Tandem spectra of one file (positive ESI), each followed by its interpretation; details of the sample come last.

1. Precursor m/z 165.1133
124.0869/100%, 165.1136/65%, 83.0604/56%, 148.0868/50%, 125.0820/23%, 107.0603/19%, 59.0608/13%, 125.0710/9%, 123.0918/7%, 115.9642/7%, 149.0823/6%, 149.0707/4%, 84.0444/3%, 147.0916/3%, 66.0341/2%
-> Fragments: 148.0868 C8H10N3+, 124.0869 C6H10N3+, 83.0604 C4H7N2+. Composition C8H13N4+; not identified further. Retention time: 552 s.

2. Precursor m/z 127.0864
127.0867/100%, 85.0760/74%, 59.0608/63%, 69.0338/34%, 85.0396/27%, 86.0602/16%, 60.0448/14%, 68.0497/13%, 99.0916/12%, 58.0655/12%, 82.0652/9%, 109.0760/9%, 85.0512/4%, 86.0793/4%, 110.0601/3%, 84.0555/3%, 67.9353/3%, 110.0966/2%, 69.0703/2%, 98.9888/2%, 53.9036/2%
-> Main product ions: 85.0760 C4H9N2+, 85.0396 C3H5N2O+, 69.0338 C4H5O+, 59.0608 C2H7N2+. Composition C6H11N2O+; not identified further. Retention time: 560 s.

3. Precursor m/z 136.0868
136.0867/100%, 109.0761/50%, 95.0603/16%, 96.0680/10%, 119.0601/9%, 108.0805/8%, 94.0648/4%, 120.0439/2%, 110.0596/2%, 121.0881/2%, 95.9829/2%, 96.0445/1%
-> Fragment formulas: 119.0601 C7H7N2+, 109.0761 C6H9N2+, 95.0603 C5H7N2+, 94.0648 C6H8N+. Composition C7H10N3+; not identified further. Retention time: 568 s.

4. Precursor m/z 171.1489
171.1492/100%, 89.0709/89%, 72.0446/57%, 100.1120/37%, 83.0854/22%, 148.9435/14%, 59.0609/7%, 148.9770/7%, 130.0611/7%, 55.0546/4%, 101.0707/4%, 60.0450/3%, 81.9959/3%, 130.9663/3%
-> Main product ions: 100.1120 C6H14N+, 89.0709 C3H9N2O+, 72.0446 C3H6NO+. Likely formula C9H18N2O ([M+H]+, ion C9H19N2O+). Retention time: 571 s.

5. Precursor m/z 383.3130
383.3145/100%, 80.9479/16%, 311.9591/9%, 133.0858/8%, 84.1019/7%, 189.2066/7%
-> Unassigned. Retention time: 581 s.

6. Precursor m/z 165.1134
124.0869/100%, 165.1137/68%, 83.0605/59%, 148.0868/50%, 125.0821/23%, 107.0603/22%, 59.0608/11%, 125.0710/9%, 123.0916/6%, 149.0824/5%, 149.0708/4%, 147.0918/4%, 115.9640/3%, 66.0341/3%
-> Fragment formulas: 124.0869 C6H10N3+, 83.0605 C4H7N2+. Composition C8H13N4+; not identified further. Retention time: 583 s.

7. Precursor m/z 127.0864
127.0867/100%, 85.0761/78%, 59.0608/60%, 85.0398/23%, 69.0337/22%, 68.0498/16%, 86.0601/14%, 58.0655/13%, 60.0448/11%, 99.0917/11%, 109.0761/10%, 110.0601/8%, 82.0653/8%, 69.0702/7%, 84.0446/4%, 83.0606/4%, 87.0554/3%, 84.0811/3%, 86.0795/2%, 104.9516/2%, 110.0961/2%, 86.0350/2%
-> Composition C6H11N2O+; not identified further. Retention time: 590 s.

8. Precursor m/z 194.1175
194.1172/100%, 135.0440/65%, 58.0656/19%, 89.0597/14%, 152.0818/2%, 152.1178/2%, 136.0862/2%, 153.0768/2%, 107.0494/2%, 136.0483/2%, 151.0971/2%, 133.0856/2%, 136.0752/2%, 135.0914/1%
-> Fragments: 135.0440 C8H7O2+, 58.0656 C3H8N+. Composition C11H16NO2+; not identified further. Retention time: 612 s.
Chance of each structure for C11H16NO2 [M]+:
(4-carboxyphenyl)methyl-trimethylazanium, C[N+](C)(C)Cc1ccc(C(=O)O)cc1, p=24%
other, p=76%

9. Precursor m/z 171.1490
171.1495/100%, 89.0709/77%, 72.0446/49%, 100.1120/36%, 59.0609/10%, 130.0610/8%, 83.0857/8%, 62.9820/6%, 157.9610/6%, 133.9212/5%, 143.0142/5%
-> Fragment formulas: 100.1120 C6H14N+, 89.0709 C3H9N2O+, 72.0446 C3H6NO+, 59.0609 C2H7N2+. Likely formula C9H18N2O ([M+H]+, ion C9H19N2O+). Retention time: 616 s.

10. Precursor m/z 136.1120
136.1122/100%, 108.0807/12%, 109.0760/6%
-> Composition C9H14N+; not identified further. Retention time: 656 s.

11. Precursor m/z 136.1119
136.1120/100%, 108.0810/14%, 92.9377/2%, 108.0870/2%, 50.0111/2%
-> Composition C9H14N+; not identified further. Retention time: 686 s.

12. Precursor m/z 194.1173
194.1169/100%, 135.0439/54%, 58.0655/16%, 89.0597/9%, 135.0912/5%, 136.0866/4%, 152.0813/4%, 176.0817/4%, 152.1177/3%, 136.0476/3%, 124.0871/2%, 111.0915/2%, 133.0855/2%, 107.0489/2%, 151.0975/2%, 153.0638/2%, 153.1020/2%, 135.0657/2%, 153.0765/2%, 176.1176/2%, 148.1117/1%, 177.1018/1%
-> Assigned ions: 135.0439 C8H7O2+, 107.0489 C7H7O+, 58.0655 C3H8N+. Composition C11H16NO2+; not identified further. Retention time: 769 s.
Chance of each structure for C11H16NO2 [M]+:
(4-carboxyphenyl)methyl-trimethylazanium, C[N+](C)(C)Cc1ccc(C(=O)O)cc1, p=28%
other, p=72%

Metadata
Sample origin: Homo sapiens
Mass spectrometer: Q Exactive
Dose: dilution factor 0.25
Extract: 80% ethanol
Method: C18 Polar column, Q Exactive, LC-MS/MS
Material: serum (NIST SRM 1950)
Title: NIST 1950 Serum SRM serial dilution analyzed with Feature Based Molecular Networking
Keywords: Benchmark
